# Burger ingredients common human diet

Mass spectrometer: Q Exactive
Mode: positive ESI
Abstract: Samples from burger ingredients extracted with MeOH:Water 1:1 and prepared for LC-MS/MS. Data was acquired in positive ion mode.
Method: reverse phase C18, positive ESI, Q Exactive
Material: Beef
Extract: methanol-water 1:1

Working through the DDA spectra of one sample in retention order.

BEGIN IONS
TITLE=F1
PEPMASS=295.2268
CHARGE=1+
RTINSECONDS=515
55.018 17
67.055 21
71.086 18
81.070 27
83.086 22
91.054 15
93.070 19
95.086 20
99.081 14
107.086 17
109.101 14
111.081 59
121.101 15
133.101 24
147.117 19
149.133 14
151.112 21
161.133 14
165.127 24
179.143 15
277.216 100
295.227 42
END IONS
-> Composition C18H31O3+; not identified further.
Annotated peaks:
295.227 precursor
277.216 C18H29O2+ (H2O lost)
179.143 C12H19O+ (C6H12O2 lost)
165.127 C11H17O+ (C7H14O2 lost)
161.133 C12H17+ (C6H14O3 lost)
151.112 C10H15O+ (C8H16O2 lost)
149.133 C11H17+ (C7H14O3 lost)
147.117 C11H15+ (C7H16O3 lost)
133.101 C10H13+ (C8H18O3 lost)
121.101 C9H13+ (C9H18O3 lost)
111.081 C7H11O+ (C11H20O2 lost)
109.101 C8H13+ (C10H18O3 lost)
107.086 C8H11+ (C10H20O3 lost)
99.081 C6H11O+ (C12H20O2 lost)
95.086 C7H11+
93.070 C7H9+
91.054 C7H7+
83.086 C6H11+
81.070 C6H9+
71.086 C5H11+
67.055 C5H7+
55.018 C3H3O+

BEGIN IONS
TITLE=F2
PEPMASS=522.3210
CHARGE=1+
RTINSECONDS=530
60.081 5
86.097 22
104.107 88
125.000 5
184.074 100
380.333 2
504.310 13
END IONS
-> Precursor ion composition C32H44NO5+; no structure assigned.
Annotated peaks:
504.310 C32H42NO4+ (H2O lost)
184.074 C9H12O4+•
104.107 C5H14NO+
86.097 C5H12N+
60.081 C3H10N+

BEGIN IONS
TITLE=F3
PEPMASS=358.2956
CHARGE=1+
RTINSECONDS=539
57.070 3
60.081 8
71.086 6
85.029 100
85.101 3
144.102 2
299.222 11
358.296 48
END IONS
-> [M+H]+ of CAR 13:0, C20H39NO4 (rule-based lipid annotation). The spectrum gives chain length, not branching or attachment site.
Annotated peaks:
358.296 precursor
299.222 C17H31O4+ (C3H9N lost)
85.029 C4H5O2+
71.086 C5H11+
60.081 C3H10N+

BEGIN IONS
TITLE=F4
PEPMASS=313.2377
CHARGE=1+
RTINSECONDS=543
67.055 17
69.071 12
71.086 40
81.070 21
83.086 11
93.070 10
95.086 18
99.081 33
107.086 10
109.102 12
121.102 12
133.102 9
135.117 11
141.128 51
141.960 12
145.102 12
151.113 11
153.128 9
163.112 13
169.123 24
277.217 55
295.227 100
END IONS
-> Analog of FA 18:2;O; mass difference +15.9949, +O. Formula C18H32O4, [M+H]+. The link is tentative.
Annotated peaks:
295.227 C18H31O3+ (H2O lost)
277.217 C18H29O2+ (2 H2O lost)
169.123 C10H17O2+ (C8H16O2 lost)
163.112 C11H15O+ (C7H18O3 lost)
153.128 C10H17O+ (C8H16O3 lost)
151.113 C10H15O+ (C8H18O3 lost)
145.102 C11H13+ (C7H20O4 lost)
135.117 C10H15+ (C8H18O4 lost)
133.102 C10H13+ (C8H20O4 lost)
121.102 C9H13+ (C9H20O4 lost)
109.102 C8H13+
107.086 C8H11+
99.081 C6H11O+
95.086 C7H11+
93.070 C7H9+
83.086 C6H11+
81.070 C6H9+
71.086 C5H11+
69.071 C5H9+
67.055 C5H7+

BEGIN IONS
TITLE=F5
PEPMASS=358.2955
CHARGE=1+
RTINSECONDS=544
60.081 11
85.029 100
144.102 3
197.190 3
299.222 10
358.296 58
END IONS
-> CAR 13:0, C20H39NO4, [M+H]+; acylcarnitine by its class-specific fragments. The spectrum gives chain length, not branching or attachment site.
Annotated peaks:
358.296 precursor
299.222 C17H31O4+ (C3H9N lost)
85.029 C4H5O2+
60.081 C3H10N+

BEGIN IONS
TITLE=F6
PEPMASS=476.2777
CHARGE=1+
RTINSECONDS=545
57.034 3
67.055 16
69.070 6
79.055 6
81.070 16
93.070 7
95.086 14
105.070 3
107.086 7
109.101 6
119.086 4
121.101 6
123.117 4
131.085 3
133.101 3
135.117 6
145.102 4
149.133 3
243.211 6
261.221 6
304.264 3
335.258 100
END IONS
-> LPE 18:3, C23H42NO7P, [M+H]+; lysophosphatidylethanolamine by its class-specific fragments.
Annotated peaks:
335.258 C21H35O3+ (C2H8NO4P lost)
261.221 C18H29O+
243.211 C18H27+
135.117 C10H15+
123.117 C9H15+
121.101 C9H13+
109.101 C8H13+
107.086 C8H11+
95.086 C7H11+
93.070 C7H9+
81.070 C6H9+
79.055 C6H7+
69.070 C5H9+
67.055 C5H7+

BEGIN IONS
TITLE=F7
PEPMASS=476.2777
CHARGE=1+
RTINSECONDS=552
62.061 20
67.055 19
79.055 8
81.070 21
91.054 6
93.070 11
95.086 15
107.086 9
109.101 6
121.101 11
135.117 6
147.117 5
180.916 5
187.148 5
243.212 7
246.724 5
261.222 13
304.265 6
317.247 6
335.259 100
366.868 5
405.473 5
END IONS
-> Fragments are those of a lysophosphatidylethanolamine. Mass fits LPE 18:3, C23H42NO7P, as [M+H]+. The chain is known only by its carbons and double bonds.
Annotated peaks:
335.259 C21H35O3+ (C2H8NO4P lost)
317.247 C21H33O2+ (C2H10NO5P lost)
304.265 C20H34NO+ (C3H9O6P lost)
261.222 C18H29O+
243.212 C18H27+
187.148 C14H19+
147.117 C11H15+
135.117 C10H15+
121.101 C9H13+
109.101 C8H13+
107.086 C8H11+
95.086 C7H11+
93.070 C7H9+
91.054 C7H7+
81.070 C6H9+
79.055 C6H7+
67.055 C5H7+
62.061 C2H8NO+

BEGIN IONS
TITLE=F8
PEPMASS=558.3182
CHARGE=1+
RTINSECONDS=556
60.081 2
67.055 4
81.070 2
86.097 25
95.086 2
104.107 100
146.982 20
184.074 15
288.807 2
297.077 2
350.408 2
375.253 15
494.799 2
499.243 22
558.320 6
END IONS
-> C26H50NNaO8P+; most likely C26H50NO8P as [M+Na]+. No structure assigned.
Annotated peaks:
558.320 precursor
499.243 C23H41NaO8P+ (C3H9N lost)
375.253 C23H35O4+ (C3H15NNaO4P lost)
146.982 C2H5NaO4P+
104.107 C5H14NO+
86.097 C5H12N+

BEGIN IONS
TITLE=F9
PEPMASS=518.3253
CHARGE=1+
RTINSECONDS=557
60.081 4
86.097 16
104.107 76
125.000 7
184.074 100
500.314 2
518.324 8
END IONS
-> Fragments are those of a lysophosphatidylcholine. Mass fits LPC 18:3, C26H48NO7P, as [M+H]+.
Annotated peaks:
518.324 precursor
184.074 C5H15NO4P+
125.000 C2H6O4P+
104.107 C5H14NO+
86.097 C5H12N+
60.081 C3H10N+

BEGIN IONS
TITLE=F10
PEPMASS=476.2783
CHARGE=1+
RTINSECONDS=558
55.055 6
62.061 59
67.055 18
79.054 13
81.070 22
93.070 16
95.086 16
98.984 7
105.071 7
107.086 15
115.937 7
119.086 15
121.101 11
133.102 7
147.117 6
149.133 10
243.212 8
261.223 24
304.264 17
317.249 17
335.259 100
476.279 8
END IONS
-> LPE 18:3, C23H42NO7P, [M+H]+; lysophosphatidylethanolamine by its class-specific fragments.
Annotated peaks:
476.279 precursor
335.259 C21H35O3+ (C2H8NO4P lost)
317.249 C21H33O2+ (C2H10NO5P lost)
304.264 C20H34NO+ (C3H9O6P lost)
261.223 C18H29O+
243.212 C18H27+
149.133 C11H17+
147.117 C11H15+
133.102 C10H13+
121.101 C9H13+
119.086 C9H11+
107.086 C8H11+
105.071 C8H9+
98.984 H4O4P+
95.086 C7H11+
93.070 C7H9+
81.070 C6H9+
79.054 C6H7+
67.055 C5H7+
62.061 C2H8NO+
55.055 C4H7+

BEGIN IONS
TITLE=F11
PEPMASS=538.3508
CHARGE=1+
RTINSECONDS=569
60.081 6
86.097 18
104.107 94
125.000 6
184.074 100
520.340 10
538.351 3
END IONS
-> [M+H]+ of LPC 18:1;O, C26H52NO8P.
Annotated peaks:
538.351 precursor
520.340 C26H51NO7P+ (H2O lost)
184.074 C5H15NO4P+
125.000 C2H6O4P+
104.107 C5H14NO+
86.097 C5H12N+
60.081 C3H10N+

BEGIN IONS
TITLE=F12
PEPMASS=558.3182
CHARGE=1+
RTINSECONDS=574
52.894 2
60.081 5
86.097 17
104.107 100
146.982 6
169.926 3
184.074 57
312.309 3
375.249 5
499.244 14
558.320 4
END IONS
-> C26H50NNaO8P+; most likely C26H50NO8P as [M+Na]+. No structure assigned.
Annotated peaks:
558.320 precursor
499.244 C23H41NaO8P+ (C3H9N lost)
146.982 C2H5NaO4P+
104.107 C5H14NO+
86.097 C5H12N+
60.081 C3H10N+

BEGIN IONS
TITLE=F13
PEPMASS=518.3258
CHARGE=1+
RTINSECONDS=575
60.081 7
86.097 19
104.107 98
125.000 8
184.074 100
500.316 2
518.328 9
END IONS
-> Fragments are those of a lysophosphatidylcholine. Mass fits LPC 18:3, C26H48NO7P, as [M+H]+.
Annotated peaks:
518.328 precursor
184.074 C5H15NO4P+
125.000 C2H6O4P+
104.107 C5H14NO+
86.097 C5H12N+
60.081 C3H10N+

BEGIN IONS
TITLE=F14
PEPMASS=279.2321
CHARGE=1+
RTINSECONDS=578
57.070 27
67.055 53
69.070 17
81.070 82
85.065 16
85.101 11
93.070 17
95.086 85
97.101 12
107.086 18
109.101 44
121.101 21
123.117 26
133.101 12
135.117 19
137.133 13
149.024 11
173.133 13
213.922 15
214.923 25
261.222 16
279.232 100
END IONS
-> Composition C18H31O2+; not identified further. Likely class: Fatty Acyls.
Annotated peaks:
279.232 precursor
261.222 C18H29O+ (H2O lost)
137.133 C10H17+ (C8H14O2 lost)
135.117 C10H15+ (C8H16O2 lost)
133.101 C10H13+ (C8H18O2 lost)
123.117 C9H15+ (C9H16O2 lost)
121.101 C9H13+ (C9H18O2 lost)
109.101 C8H13+ (C10H18O2 lost)
107.086 C8H11+ (C10H20O2 lost)
97.101 C7H13+ (C11H18O2 lost)
95.086 C7H11+ (C11H20O2 lost)
93.070 C7H9+ (C11H22O2 lost)
85.101 C6H13+ (C12H18O2 lost)
85.065 C5H9O+ (C13H22O lost)
81.070 C6H9+ (C12H22O2 lost)
69.070 C5H9+
67.055 C5H7+
57.070 C4H9+

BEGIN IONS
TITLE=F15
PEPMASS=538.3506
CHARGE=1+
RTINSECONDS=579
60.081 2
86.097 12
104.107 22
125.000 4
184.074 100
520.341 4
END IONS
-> [M+H]+ of LPC 18:1;O, C26H52NO8P.
Annotated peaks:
520.341 C26H51NO7P+ (H2O lost)
184.074 C5H15NO4P+
104.107 C5H14NO+
86.097 C5H12N+

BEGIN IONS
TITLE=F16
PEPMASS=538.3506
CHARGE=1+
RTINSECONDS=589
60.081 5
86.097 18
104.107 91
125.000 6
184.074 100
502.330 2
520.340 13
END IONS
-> [M+H]+ of LPC 18:1;O, C26H52NO8P.
Annotated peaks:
520.340 C26H51NO7P+ (H2O lost)
184.074 C5H15NO4P+
125.000 C2H6O4P+
104.107 C5H14NO+
86.097 C5H12N+
60.081 C3H10N+

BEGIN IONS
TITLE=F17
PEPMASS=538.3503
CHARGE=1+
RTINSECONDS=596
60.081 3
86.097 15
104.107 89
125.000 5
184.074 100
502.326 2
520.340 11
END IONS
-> [M+H]+ of LPC 18:1;O, C26H52NO8P.
Annotated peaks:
520.340 C26H51NO7P+ (H2O lost)
184.074 C5H15NO4P+
125.000 C2H6O4P+
104.107 C5H14NO+
86.097 C5H12N+

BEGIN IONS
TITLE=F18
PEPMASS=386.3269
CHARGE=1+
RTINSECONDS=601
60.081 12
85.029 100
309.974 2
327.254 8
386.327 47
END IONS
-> CAR 15:0, C22H43NO4, [M+H]+; acylcarnitine by its class-specific fragments. The spectrum gives chain length, not branching or attachment site.
Annotated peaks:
386.327 precursor
327.254 C19H35O4+ (C3H9N lost)
85.029 C4H5O2+
60.081 C3H10N+

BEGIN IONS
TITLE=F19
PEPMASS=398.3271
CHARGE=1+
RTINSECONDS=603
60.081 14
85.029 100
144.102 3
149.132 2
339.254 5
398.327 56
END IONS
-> Composition C23H44NO4+; not identified further.
Annotated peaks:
398.327 precursor
339.254 C20H35O4+ (C3H9N lost)
85.029 C4H5O2+
60.081 C3H10N+

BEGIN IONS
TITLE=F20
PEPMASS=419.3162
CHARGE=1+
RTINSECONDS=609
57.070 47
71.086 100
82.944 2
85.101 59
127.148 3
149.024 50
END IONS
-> C26H43O4+ fits the precursor and fragments; [M+H]+ of C26H42O4. Structure not assigned.
Annotated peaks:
149.024 C8H5O3+
85.101 C6H13+
71.086 C5H11+
57.070 C4H9+

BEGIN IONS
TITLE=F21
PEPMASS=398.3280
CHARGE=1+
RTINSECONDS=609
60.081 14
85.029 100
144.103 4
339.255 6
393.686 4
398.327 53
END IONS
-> acylcarnitine; CAR 16:1; C23H43NO4; [M+H]+.
Annotated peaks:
398.327 precursor
339.255 C20H35O4+ (C3H9N lost)
85.029 C4H5O2+
60.081 C3H10N+

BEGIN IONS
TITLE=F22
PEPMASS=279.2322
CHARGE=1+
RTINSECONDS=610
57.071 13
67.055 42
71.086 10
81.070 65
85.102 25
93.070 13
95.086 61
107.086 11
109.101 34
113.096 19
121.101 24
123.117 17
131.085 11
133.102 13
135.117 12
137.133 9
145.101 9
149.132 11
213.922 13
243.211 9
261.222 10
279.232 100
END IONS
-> Composition C18H31O2+; not identified further.
Annotated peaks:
279.232 precursor
261.222 C18H29O+ (H2O lost)
243.211 C18H27+ (2 H2O lost)
149.132 C11H17+ (C7H14O2 lost)
145.101 C11H13+ (C7H18O2 lost)
137.133 C10H17+ (C8H14O2 lost)
135.117 C10H15+ (C8H16O2 lost)
133.102 C10H13+ (C8H18O2 lost)
131.085 C10H11+ (C8H20O2 lost)
123.117 C9H15+ (C9H16O2 lost)
121.101 C9H13+ (C9H18O2 lost)
113.096 C7H13O+ (C11H18O lost)
109.101 C8H13+ (C10H18O2 lost)
107.086 C8H11+ (C10H20O2 lost)
95.086 C7H11+ (C11H20O2 lost)
93.070 C7H9+ (C11H22O2 lost)
85.102 C6H13+ (C12H18O2 lost)
81.070 C6H9+ (C12H22O2 lost)
71.086 C5H11+
67.055 C5H7+
57.071 C4H9+

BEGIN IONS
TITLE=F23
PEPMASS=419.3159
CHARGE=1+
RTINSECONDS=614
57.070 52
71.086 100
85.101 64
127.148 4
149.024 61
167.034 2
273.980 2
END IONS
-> Formula C26H42O4 ([M+H]+), rings plus double bonds: 6. No structure assigned.
Annotated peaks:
149.024 C8H5O3+
127.148 C9H19+
85.101 C6H13+
71.086 C5H11+
57.070 C4H9+

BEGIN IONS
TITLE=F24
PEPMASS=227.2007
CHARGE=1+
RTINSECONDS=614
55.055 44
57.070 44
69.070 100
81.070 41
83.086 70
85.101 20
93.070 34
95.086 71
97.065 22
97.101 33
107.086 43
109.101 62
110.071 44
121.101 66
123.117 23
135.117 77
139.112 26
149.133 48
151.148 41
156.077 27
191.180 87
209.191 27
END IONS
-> Composition C14H27O2+; not identified further.
Annotated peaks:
209.191 C14H25O+ (H2O lost)
191.180 C14H23+ (2 H2O lost)
151.148 C11H19+ (C3H8O2 lost)
149.133 C11H17+ (C3H10O2 lost)
139.112 C9H15O+ (C5H12O lost)
123.117 C9H15+ (C5H12O2 lost)
121.101 C9H13+ (C5H14O2 lost)
109.101 C8H13+ (C6H14O2 lost)
107.086 C8H11+ (C6H16O2 lost)
97.101 C7H13+ (C7H14O2 lost)
97.065 C6H9O+ (C8H18O lost)
95.086 C7H11+ (C7H16O2 lost)
93.070 C7H9+ (C7H18O2 lost)
85.101 C6H13+ (C8H14O2 lost)
83.086 C6H11+ (C8H16O2 lost)
81.070 C6H9+ (C8H18O2 lost)
69.070 C5H9+ (C9H18O2 lost)
57.070 C4H9+ (C10H18O2 lost)
55.055 C4H7+ (C10H20O2 lost)

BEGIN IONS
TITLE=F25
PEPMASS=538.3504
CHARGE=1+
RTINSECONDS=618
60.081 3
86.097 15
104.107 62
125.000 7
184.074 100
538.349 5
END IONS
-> [M+H]+ of LPC 18:1;O, C26H52NO8P.
Annotated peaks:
538.349 precursor
184.074 C5H15NO4P+
125.000 C2H6O4P+
104.107 C5H14NO+
86.097 C5H12N+
